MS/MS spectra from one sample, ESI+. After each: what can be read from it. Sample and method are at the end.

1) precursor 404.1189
{"peak_mz": [254.066,190.050,236.055,272.076,192.066,146.060,404.119,142.086,147.068,83.049,208.061,160.097,148.039,125.060], "I": [100,26,25,24,16,13,12,12,12,8,6,6,5,5], "annotation": ["C11H12NO6+","C10H8NO3+","C11H10NO5+","C11H14NO7+","C10H10NO3+","C9H8NO+","C16H22NO11+ (precursor)","C7H12NO2+","C9H9NO+•","C5H7O+","C10H10NO4+","C7H14NO3+","C8H6NO2+","C7H9O2+"]}
ID: Best ion formula, uncertain: C16H22NO11+. Retention 201 s.

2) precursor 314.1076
{"peak_mz": [89.023,85.029,135.029,145.050,127.039,71.013,97.028,109.028,107.034,91.039,296.073], "I": [100,47,35,16,13,13,13,4,4,3,3], "annotation": ["C3H5O3+","C4H5O2+","C4H7O5+","C6H9O4+","C6H7O3+","C3H3O2+","C5H5O2+","C6H5O2+","C3H7O4+","",""]}
ID: C10H20NO10+; most likely C10H16O10 as [M+NH4]+. No structure assigned. Retention 203 s.
Chance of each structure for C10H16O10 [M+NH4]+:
O=CC(OC(=O)C(O)CC(=O)O)C(O)C(O)C(O)CO (0.10)
O=C(CC(O)C(=O)O)OCC1OC(O)C(O)C(O)C1O (in silico) (0.09)
O=C(O)CC(O)C(=O)OCC1OC(O)C(O)C(O)C1O (0.07)
other (0.74)

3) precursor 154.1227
{"peak_mz": [83.049,154.123,136.076,108.081,112.076,126.091,84.081,126.055,98.984,108.044,96.081,87.044,80.050,128.023], "I": [100,61,28,13,10,8,8,7,5,5,5,5,4,4], "annotation": ["C5H7O+ (loss of C4H9N)","C9H16NO+ (precursor)","","C7H10N+ (loss of C2H6O)","C6H10NO+ (loss of C3H6)","C7H12NO+ (loss of C2H4)","C5H10N+ (loss of C4H6O)","","","","C6H10N+ (loss of C3H6O)","","C5H6N+ (loss of C4H10O)",""]}
ID: The ion is C9H16NO+. Retention 205 s.

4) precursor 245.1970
{"peak_mz": [245.197,172.133,197.128,72.081,171.149,154.123,101.060,128.118,114.103,89.107,115.086,100.076,98.060,228.171], "I": [100,45,34,27,13,12,12,9,7,7,6,5,4,4], "annotation": ["C11H25N4O2+ (precursor)","C9H18NO2+ (loss of C2H7N3)","","C4H10N+","C9H19N2O+ (loss of C2H6N2O)","C9H16NO+ (loss of C2H9N3O)","C5H9O2+","C6H14N3+","C5H12N3+","C4H13N2+","C5H11N2O+","C5H10NO+","C5H8NO+","C11H22N3O2+ (loss of NH3)"]}
ID: Best ion formula, uncertain: C11H25N4O2+. Retention 212 s.

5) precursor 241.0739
{"peak_mz": [85.065,241.074,223.064,103.075,135.048], "I": [100,18,16,11,4], "annotation": ["C5H9O+","C8H17O6S+ (precursor)","C8H15O5S+ (loss of H2O)","C5H11O2+",""]}
ID: C8H17O6S+; most likely C8H16O6S as [M+H]+. No structure assigned. Retention 213 s.

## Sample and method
Source: Solanum lycopersicum
MS platform: Q Exactive
Preparation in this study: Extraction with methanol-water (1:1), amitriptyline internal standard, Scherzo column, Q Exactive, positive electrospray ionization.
This injection: method: Scherzo column, positive ESI, Q Exactive; extract: methanol-water (1:1); material: Roots
Project: Tomato Endophyte Positive Mode
Accession: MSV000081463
